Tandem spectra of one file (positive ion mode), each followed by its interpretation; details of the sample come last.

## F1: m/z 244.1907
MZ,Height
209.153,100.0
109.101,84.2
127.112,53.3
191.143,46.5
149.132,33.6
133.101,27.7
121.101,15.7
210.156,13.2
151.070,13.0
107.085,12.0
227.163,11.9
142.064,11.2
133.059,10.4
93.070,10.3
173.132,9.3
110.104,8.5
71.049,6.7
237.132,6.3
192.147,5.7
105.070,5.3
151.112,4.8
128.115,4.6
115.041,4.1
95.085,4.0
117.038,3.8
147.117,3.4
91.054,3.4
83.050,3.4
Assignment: Likely formula C13H22O3 ([M+NH4]+, ion C13H26NO3+). (p = 0.95). RT = 6.4 min.
Peak assignments: 71.049 C4H7O+ loss of C9H19NO2 | 93.070 C7H9+ loss of C6H17NO3 | 105.070 C8H9+ loss of C5H17NO3 | 107.085 C8H11+ loss of C5H15NO3 | 109.101 C8H13+ loss of C5H13NO3 | 121.101 C9H13+ loss of C4H13NO3 | 127.112 C8H15O+ loss of C5H11NO2 | 133.101 C10H13+ loss of C3H13NO3 | 149.132 C11H17+ loss of C2H9NO3 | 151.112 C10H15O+ loss of C3H11NO2 | 173.132 C13H17+ loss of H9NO3 | 191.143 C13H19O+ loss of 2 H2O + NH3 | 209.153 C13H21O2+ loss of H2O + NH3 | 227.163 C13H23O3+ loss of NH3

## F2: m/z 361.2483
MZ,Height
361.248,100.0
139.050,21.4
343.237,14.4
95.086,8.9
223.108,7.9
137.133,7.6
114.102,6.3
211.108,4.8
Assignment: Composition C21H33N2O3+; not identified further. (p = 0.93). RT = 6.9 min.
Peak assignments: 95.086 C7H11+ | 139.050 C6H7N2O2+ | 211.108 C10H15N2O3+ loss of C11H18 | 223.108 C11H15N2O3+ loss of C10H18 | 343.237 C21H31N2O2+ loss of H2O | 361.248 precursor

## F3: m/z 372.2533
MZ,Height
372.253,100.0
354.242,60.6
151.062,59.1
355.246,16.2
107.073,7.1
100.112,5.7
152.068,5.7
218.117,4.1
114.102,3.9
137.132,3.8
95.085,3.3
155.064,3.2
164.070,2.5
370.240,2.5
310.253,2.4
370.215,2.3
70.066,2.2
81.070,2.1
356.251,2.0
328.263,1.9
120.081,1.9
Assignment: Ion formula probably C23H34NO3+. (p = 0.64). RT = 7.3 min.
Peak assignments: 95.085 C7H11+ | 100.112 C6H14N+ | 164.070 C9H10NO2+ | 218.117 C13H16NO2+ loss of C10H18O | 310.253 C22H32N+ loss of CH2O3 | 354.242 C23H32NO2+ loss of H2O | 372.253 precursor

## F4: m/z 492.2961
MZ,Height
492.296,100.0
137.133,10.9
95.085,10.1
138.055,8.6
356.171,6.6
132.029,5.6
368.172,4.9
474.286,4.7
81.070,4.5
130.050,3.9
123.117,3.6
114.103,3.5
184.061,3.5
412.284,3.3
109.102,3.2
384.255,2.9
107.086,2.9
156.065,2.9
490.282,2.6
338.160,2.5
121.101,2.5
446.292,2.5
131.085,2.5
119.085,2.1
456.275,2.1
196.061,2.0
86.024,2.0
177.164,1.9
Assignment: Composition C27H42NO7+; not identified further. (p = 0.99). RT = 7.6 min.
Peak assignments: 81.070 C6H9+ | 86.024 C3H4NO2+ | 95.085 C7H11+ | 107.086 C8H11+ | 109.102 C8H13+ | 119.085 C9H11+ | 121.101 C9H13+ | 123.117 C9H15+ | 130.050 C5H8NO3+ | 131.085 C10H11+ | 132.029 C4H6NO4+ | 138.055 C7H8NO2+ | 156.065 C7H10NO3+ | 177.164 C13H21+ | 184.061 C8H10NO4+ | 196.061 C9H10NO4+ | 338.160 C17H24NO6+ loss of C10H18O | 356.171 C17H26NO7+ loss of C10H16 | 368.172 C18H26NO7+ loss of C9H16 | 384.255 C24H34NO3+ loss of C3H8O4 | 412.284 C26H38NO3+ loss of CH4O4 | 446.292 C26H40NO5+ loss of CH2O2 | 456.275 C27H38NO5+ loss of 2 H2O | 474.286 C27H40NO6+ loss of H2O | 492.296 precursor

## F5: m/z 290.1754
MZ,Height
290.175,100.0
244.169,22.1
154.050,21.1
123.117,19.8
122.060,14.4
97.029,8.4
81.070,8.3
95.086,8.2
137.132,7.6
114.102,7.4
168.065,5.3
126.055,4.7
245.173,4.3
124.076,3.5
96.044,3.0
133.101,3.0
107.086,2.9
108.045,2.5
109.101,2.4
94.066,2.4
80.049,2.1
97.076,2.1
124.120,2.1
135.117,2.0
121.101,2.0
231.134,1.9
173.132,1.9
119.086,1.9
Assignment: Composition C17H24NO3+; not identified further. (p = 1.00). RT = 7.7 min.
Peak assignments: 80.049 C5H6N+ | 81.070 C6H9+ | 94.066 C6H8N+ loss of C11H16O3 | 95.086 C7H11+ loss of C10H13NO3 | 96.044 C5H6NO+ loss of C12H18O2 | 97.029 C5H5O2+ loss of C12H19NO | 107.086 C8H11+ loss of C9H13NO3 | 108.045 C6H6NO+ loss of C11H18O2 | 109.101 C8H13+ loss of C9H11NO3 | 119.086 C9H11+ loss of C8H13NO3 | 121.101 C9H13+ loss of C8H11NO3 | 122.060 C7H8NO+ loss of C10H16O2 | 123.117 C9H15+ loss of C8H9NO3 | 124.076 C7H10NO+ loss of C10H14O2 | 126.055 C6H8NO2+ loss of C11H16O | 133.101 C10H13+ loss of C7H11NO3 | 135.117 C10H15+ loss of C7H9NO3 | 154.050 C7H8NO3+ loss of C10H16 | 168.065 C8H10NO3+ loss of C9H14 | 173.132 C13H17+ loss of C4H7NO3 | 244.169 C16H22NO+ loss of CH2O2 | 290.175 precursor

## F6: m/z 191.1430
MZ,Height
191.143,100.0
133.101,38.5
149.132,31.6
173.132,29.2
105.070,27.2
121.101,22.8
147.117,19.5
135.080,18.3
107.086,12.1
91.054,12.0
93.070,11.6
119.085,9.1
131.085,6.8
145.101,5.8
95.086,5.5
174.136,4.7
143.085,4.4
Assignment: Composition C13H19O+; not identified further. (p = 1.00). RT = 6.4 min.
Peak assignments: 91.054 C7H7+ loss of C6H12O | 93.070 C7H9+ loss of C6H10O | 95.086 C7H11+ loss of C6H8O | 105.070 C8H9+ loss of C5H10O | 107.086 C8H11+ loss of C5H8O | 119.085 C9H11+ loss of C4H8O | 121.101 C9H13+ loss of C4H6O | 131.085 C10H11+ loss of C3H8O | 133.101 C10H13+ loss of C3H6O | 135.080 C9H11O+ loss of C4H8 | 143.085 C11H11+ loss of C2H8O | 145.101 C11H13+ loss of C2H6O | 147.117 C11H15+ loss of C2H4O | 149.132 C11H17+ loss of C2H2O | 173.132 C13H17+ loss of H2O | 191.143 precursor

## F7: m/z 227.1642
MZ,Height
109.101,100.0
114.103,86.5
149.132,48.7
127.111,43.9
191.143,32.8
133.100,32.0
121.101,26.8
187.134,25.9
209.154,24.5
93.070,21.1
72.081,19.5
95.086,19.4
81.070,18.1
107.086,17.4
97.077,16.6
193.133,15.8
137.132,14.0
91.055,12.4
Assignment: Composition C13H23O3+; not identified further. (p = 1.00). RT = 7.1 min.
Peak assignments: 81.070 C6H9+ loss of C7H14O3 | 91.055 C7H7+ loss of C6H16O3 | 93.070 C7H9+ loss of C6H14O3 | 95.086 C7H11+ loss of C6H12O3 | 107.086 C8H11+ loss of C5H12O3 | 109.101 C8H13+ loss of C5H10O3 | 121.101 C9H13+ loss of C4H10O3 | 127.111 C8H15O+ loss of C5H8O2 | 133.100 C10H13+ loss of C3H10O3 | 149.132 C11H17+ loss of C2H6O3 | 187.134 C10H19O3+ loss of C3H4 | 191.143 C13H19O+ loss of 2 H2O | 209.154 C13H21O2+ loss of H2O

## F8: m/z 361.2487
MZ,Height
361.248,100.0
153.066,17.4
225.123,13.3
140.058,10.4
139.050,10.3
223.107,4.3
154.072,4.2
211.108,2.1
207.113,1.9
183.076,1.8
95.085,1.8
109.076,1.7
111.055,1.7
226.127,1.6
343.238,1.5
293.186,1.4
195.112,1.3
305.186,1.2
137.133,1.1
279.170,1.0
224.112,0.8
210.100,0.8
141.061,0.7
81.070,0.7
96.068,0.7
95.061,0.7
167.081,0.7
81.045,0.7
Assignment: Likely formula C21H32N2O3 ([M+H]+, ion C21H33N2O3+). (p = 0.82). RT = 7.5 min.
Peak assignments: 81.070 C6H9+ | 95.085 C7H11+ | 109.076 C6H9N2+ | 111.055 C5H7N2O+ | 139.050 C6H7N2O2+ | 153.066 C7H9N2O2+ | 183.076 C8H11N2O3+ loss of C13H22 | 195.112 C10H15N2O2+ loss of C11H18O | 207.113 C11H15N2O2+ loss of C10H18O | 211.108 C10H15N2O3+ loss of C11H18 | 223.107 C11H15N2O3+ loss of C10H18 | 225.123 C11H17N2O3+ loss of C10H16 | 279.170 C15H23N2O3+ loss of C6H10 | 293.186 C16H25N2O3+ loss of C5H8 | 305.186 C17H25N2O3+ loss of C4H8 | 343.238 C21H31N2O2+ loss of H2O | 361.248 precursor

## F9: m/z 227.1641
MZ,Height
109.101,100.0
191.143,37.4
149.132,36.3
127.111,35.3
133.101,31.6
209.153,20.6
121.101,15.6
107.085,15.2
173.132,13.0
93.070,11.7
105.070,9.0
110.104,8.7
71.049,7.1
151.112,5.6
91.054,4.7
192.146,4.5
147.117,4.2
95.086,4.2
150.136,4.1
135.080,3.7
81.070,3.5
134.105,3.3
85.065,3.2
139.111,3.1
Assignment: Likely formula C13H22O3 ([M+H]+, ion C13H23O3+). (p = 0.91). RT = 6.4 min.
Peak assignments: 71.049 C4H7O+ loss of C9H16O2 | 91.054 C7H7+ loss of C6H16O3 | 93.070 C7H9+ loss of C6H14O3 | 95.086 C7H11+ loss of C6H12O3 | 105.070 C8H9+ loss of C5H14O3 | 107.085 C8H11+ loss of C5H12O3 | 109.101 C8H13+ loss of C5H10O3 | 121.101 C9H13+ loss of C4H10O3 | 127.111 C8H15O+ loss of C5H8O2 | 133.101 C10H13+ loss of C3H10O3 | 147.117 C11H15+ loss of C2H8O3 | 149.132 C11H17+ loss of C2H6O3 | 151.112 C10H15O+ loss of C3H8O2 | 173.132 C13H17+ loss of 3 H2O | 191.143 C13H19O+ loss of 2 H2O | 209.153 C13H21O2+ loss of H2O

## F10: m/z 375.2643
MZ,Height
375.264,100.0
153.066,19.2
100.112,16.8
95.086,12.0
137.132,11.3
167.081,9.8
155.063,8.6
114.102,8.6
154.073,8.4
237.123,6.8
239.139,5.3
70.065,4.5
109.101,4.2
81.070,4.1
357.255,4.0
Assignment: Ion formula probably C22H35N2O3+. (p = 0.65). RT = 7.7 min.
Peak assignments: 70.065 C4H8N+ | 81.070 C6H9+ | 95.086 C7H11+ | 100.112 C6H14N+ | 109.101 C8H13+ | 153.066 C7H9N2O2+ | 167.081 C8H11N2O2+ | 237.123 C12H17N2O3+ loss of C10H18 | 239.139 C12H19N2O3+ loss of C10H16 | 357.255 C22H33N2O2+ loss of H2O | 375.264 precursor

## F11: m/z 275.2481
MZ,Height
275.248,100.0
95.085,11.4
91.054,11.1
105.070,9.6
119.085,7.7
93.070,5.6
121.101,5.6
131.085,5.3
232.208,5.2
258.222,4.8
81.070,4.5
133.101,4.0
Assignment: Likely formula C18H30N2 ([M+H]+, ion C18H31N2+). (p = 0.86). RT = 6.7 min.
Possible structures for C18H30N2 [M+H]+ (probability): 4,13-diazapentacyclo[9.7.1.12,6.015,19.010,20]icosane, C1CC2CNCC3C4CCCC5CNCC(C(C1)C23)C54 9% | CCC1(CN)C2CC(C3C4C=CC(C4)C32)C1(CC)CN 5% | not listed 86%
Peak assignments: 81.070 C6H9+ loss of C12H22N2 | 91.054 C7H7+ loss of C11H24N2 | 93.070 C7H9+ loss of C11H22N2 | 95.085 C7H11+ loss of C11H20N2 | 105.070 C8H9+ loss of C10H22N2 | 119.085 C9H11+ loss of C9H20N2 | 121.101 C9H13+ loss of C9H18N2 | 131.085 C10H11+ loss of C8H20N2 | 133.101 C10H13+ loss of C8H18N2 | 232.208 C16H26N+ loss of C2H5N | 258.222 C18H28N+ loss of NH3 | 275.248 precursor

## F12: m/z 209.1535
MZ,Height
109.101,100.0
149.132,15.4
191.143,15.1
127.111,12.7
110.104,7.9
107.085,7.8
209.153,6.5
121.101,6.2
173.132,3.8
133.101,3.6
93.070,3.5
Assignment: Composition C13H21O2+; not identified further. (p = 0.99). RT = 6.4 min.
Peak assignments: 107.085 C8H11+ loss of C5H10O2 | 109.101 C8H13+ loss of C5H8O2 | 121.101 C9H13+ loss of C4H8O2 | 127.111 C8H15O+ loss of C5H6O | 149.132 C11H17+ loss of C2H4O2 | 191.143 C13H19O+ loss of H2O | 209.153 precursor

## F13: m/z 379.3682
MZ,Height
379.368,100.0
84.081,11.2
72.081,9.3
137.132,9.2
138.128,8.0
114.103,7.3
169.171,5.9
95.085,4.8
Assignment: Composition C24H47N2O+; not identified further. (p = 0.99). RT = 7.1 min.
Peak assignments: 72.081 C4H10N+ | 84.081 C5H10N+ | 95.085 C7H11+ | 138.128 C9H16N+ | 169.171 C10H21N2+ | 379.368 precursor

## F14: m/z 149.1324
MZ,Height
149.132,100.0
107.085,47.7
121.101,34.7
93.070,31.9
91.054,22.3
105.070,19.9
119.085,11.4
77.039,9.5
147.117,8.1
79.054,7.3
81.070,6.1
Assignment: Composition C11H17+; not identified further. (p = 1.00). RT = 6.4 min.
Peak assignments: 77.039 C6H5+ loss of C5H12 | 79.054 C6H7+ loss of C5H10 | 81.070 C6H9+ loss of C5H8 | 91.054 C7H7+ loss of C4H10 | 93.070 C7H9+ loss of C4H8 | 105.070 C8H9+ loss of C3H8 | 107.085 C8H11+ loss of C3H6 | 119.085 C9H11+ loss of C2H6 | 121.101 C9H13+ loss of C2H4 | 149.132 precursor

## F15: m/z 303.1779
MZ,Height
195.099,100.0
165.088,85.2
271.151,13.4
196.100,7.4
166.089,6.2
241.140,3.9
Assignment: Composition C11H23N6O4+; not identified further. (p = 0.90). RT = 5.0 min.
Peak assignments: 271.151 C10H19N6O3+ loss of CH4O

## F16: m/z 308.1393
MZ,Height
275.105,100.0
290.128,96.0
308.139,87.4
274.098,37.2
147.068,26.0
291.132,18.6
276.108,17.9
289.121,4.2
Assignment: Likely formula C18H17N3O2 ([M+H]+, ion C18H18N3O2+). (p = 0.73). RT = 5.6 min.
Peak assignments: 274.098 C17H12N3O+ loss of CH6O | 290.128 C18H16N3O+ loss of H2O | 308.139 precursor

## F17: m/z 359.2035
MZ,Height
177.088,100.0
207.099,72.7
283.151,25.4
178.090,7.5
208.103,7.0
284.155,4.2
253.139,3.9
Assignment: Composition C14H27N6O5+; not identified further. Likely class: Organonitrogen compounds. (p = 0.97). RT = 6.6 min.
Possible structures for C14H28N6O6 [M+H-H2O]+ (probability): COCN(CO)c1nc(N(COC)COC)nc(N(COC)COC)n1 30% | not listed 70%
Peak assignments: 207.099 C7H15N2O5+ loss of C7H12N4 | 283.151 C11H19N6O3+ loss of C3H8O2

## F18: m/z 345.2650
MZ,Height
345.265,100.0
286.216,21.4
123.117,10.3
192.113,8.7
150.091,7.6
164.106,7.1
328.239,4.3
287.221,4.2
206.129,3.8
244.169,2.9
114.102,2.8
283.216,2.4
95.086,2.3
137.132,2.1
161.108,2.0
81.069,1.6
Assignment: Likely formula C20H32N4O ([M+H]+, ion C20H33N4O+). (p = 0.89). RT = 7.0 min.
Peak assignments: 81.069 C6H9+ | 95.086 C7H11+ | 114.102 C5H12N3+ | 123.117 C9H15+ | 150.091 C9H12NO+ loss of C11H21N3 | 161.108 C10H13N2+ loss of C10H20N2O | 164.106 C10H14NO+ loss of C10H19N3 | 192.113 C10H14N3O+ loss of C10H19N | 206.129 C11H16N3O+ loss of C9H17N | 244.169 C16H22NO+ loss of C4H11N3 | 283.216 C19H27N2+ loss of CH6N2O | 286.216 C19H28NO+ loss of CH5N3 | 328.239 C20H30N3O+ loss of NH3 | 345.265 precursor

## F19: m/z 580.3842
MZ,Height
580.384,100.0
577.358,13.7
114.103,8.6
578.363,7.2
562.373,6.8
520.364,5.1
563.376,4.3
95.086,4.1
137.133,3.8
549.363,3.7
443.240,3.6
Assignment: Best formula C32H53NO8 as [M+H]+; not identified further. RT = 7.4 min.
Peak assignments: 95.086 C7H11+ | 520.364 C30H50NO6+ loss of C2H4O2 | 562.373 C32H52NO7+ loss of H2O | 580.384 precursor

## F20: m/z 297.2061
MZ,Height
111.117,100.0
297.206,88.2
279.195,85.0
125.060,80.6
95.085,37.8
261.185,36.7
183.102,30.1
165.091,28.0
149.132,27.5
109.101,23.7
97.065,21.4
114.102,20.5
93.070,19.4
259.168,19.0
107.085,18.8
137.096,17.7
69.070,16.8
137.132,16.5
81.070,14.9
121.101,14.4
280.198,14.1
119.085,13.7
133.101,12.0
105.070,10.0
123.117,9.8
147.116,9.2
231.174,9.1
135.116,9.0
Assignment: Composition C17H29O4+; not identified further. (p = 0.97). RT = 7.3 min.
Peak assignments: 69.070 C5H9+ | 81.070 C6H9+ | 93.070 C7H9+ | 95.085 C7H11+ | 97.065 C6H9O+ | 105.070 C8H9+ loss of C9H20O4 | 107.085 C8H11+ loss of C9H18O4 | 109.101 C8H13+ loss of C9H16O4 | 111.117 C8H15+ loss of C9H14O4 | 119.085 C9H11+ loss of C8H18O4 | 121.101 C9H13+ loss of C8H16O4 | 123.117 C9H15+ loss of C8H14O4 | 125.060 C7H9O2+ loss of C10H20O2 | 133.101 C10H13+ loss of C7H16O4 | 135.116 C10H15+ loss of C7H14O4 | 137.096 C9H13O+ loss of C8H16O3 | 147.116 C11H15+ loss of C6H14O4 | 149.132 C11H17+ loss of C6H12O4 | 165.091 C10H13O2+ loss of C7H16O2 | 183.102 C10H15O3+ loss of C7H14O | 231.174 C16H23O+ loss of CH6O3 | 261.185 C17H25O2+ loss of 2 H2O | 279.195 C17H27O3+ loss of H2O | 297.206 precursor

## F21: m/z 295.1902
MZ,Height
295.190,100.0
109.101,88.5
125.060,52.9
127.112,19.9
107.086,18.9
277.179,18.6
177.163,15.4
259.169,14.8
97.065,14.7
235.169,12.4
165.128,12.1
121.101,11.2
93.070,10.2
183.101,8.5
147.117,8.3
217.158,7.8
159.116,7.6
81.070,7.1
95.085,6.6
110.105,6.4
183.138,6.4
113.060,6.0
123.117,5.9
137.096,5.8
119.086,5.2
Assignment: Composition C17H27O4+; not identified further. (p = 1.00). RT = 6.3 min.
Peak assignments: 81.070 C6H9+ | 93.070 C7H9+ | 95.085 C7H11+ | 97.065 C6H9O+ loss of C11H18O3 | 107.086 C8H11+ loss of C9H16O4 | 109.101 C8H13+ loss of C9H14O4 | 113.060 C6H9O2+ loss of C11H18O2 | 119.086 C9H11+ loss of C8H16O4 | 121.101 C9H13+ loss of C8H14O4 | 123.117 C9H15+ loss of C8H12O4 | 125.060 C7H9O2+ loss of C10H18O2 | 127.112 C8H15O+ loss of C9H12O3 | 137.096 C9H13O+ loss of C8H14O3 | 147.117 C11H15+ loss of C6H12O4 | 159.116 C12H15+ loss of C5H12O4 | 165.128 C11H17O+ loss of C6H10O3 | 177.163 C13H21+ loss of C4H6O4 | 183.101 C10H15O3+ loss of C7H12O | 183.138 C11H19O2+ loss of C6H8O2 | 217.158 C15H21O+ loss of C2H6O3 | 235.169 C15H23O2+ loss of C2H4O2 | 259.169 C17H23O2+ loss of 2 H2O | 277.179 C17H25O3+ loss of H2O | 295.190 precursor

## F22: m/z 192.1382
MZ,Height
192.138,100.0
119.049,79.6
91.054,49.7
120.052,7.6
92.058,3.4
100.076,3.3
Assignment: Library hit: DEET; C12H17NO; [M+H]+; C(C)N(CC)C(=O)c1cccc(C)c1. Belongs to Benzenoids > Benzene and substituted derivatives. RT = 7.1 min.
Peak assignments: 91.054 C7H7+ (*c1cccc(C)c1) | 100.076 C5H10NO+ (*C(=O)N(CC)CC) | 119.049 C8H7O+ (*C(=O)c1cccc(C)c1) | 192.138 precursor

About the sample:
Sample origin: Dictyonella (sponge)
Sample metadata: material: frozen sponge tissue; extract: dichloromethane-methanol (1:1); setting: Solomon Islands; method: C18 reversed phase, positive ESI, Bruker ImpactII Qq-TOF
Project: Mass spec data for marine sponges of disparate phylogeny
